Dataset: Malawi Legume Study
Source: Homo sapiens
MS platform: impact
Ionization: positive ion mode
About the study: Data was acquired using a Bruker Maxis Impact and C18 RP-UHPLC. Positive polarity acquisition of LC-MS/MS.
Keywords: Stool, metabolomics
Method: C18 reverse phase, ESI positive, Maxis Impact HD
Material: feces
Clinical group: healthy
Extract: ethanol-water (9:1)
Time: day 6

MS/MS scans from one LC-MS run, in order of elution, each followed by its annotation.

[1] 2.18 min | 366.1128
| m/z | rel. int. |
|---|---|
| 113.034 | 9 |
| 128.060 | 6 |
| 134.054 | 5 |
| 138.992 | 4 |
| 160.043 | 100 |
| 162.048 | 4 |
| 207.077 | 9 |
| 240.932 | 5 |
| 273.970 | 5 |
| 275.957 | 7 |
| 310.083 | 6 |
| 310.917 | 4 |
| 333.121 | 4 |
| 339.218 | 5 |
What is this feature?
C16H20N3O5S+; most likely C16H19N3O5S as [M+H]+. No structure assigned. (p = 0.94)

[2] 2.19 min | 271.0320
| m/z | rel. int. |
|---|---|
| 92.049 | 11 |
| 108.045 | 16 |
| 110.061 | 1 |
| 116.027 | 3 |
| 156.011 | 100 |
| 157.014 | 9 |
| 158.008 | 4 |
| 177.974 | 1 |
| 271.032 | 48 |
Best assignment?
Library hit: sulfamethizole; C9H10N4O2S2; [M+H]+; Cc1nnc(NS(=O)(=O)c2ccc(N)cc2)s1. Isomers are not excluded.

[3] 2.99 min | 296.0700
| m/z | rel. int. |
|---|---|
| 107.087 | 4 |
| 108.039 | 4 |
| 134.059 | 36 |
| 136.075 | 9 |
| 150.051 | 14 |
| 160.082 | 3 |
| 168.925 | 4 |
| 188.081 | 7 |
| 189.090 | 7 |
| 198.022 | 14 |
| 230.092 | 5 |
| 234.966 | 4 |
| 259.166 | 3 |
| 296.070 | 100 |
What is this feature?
Acetyl-sulfamethoxazole, CC(=O)Nc1ccc(S(=O)(=O)Nc2cc(C)on2)cc1; C12H13N3O4S, [M+H]+. No standard was run. Class: Benzene and substituted derivatives. (p = 1.00).
Possible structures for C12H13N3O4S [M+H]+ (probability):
Acetyl-sulfamethoxazole, CC(=O)Nc1ccc(S(=O)(=O)Nc2cc(C)on2)cc1 (1.00)
none of these (0.00)

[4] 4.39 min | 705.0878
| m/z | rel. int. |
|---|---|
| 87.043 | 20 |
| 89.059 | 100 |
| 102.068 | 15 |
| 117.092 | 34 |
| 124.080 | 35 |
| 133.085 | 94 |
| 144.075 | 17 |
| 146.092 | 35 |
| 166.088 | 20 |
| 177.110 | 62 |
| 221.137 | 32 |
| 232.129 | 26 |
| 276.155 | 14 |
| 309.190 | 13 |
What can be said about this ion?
Formula only (level 4): C20H22F2N6O20, [M+H]+.

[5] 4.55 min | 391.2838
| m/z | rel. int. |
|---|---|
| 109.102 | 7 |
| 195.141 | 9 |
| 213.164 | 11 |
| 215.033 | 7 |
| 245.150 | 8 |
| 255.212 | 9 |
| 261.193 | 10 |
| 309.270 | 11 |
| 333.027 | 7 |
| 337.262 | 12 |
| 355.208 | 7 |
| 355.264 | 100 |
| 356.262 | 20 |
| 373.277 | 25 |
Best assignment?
Ion formula C24H39O4+; adduct and structure open. (p = 1.00)
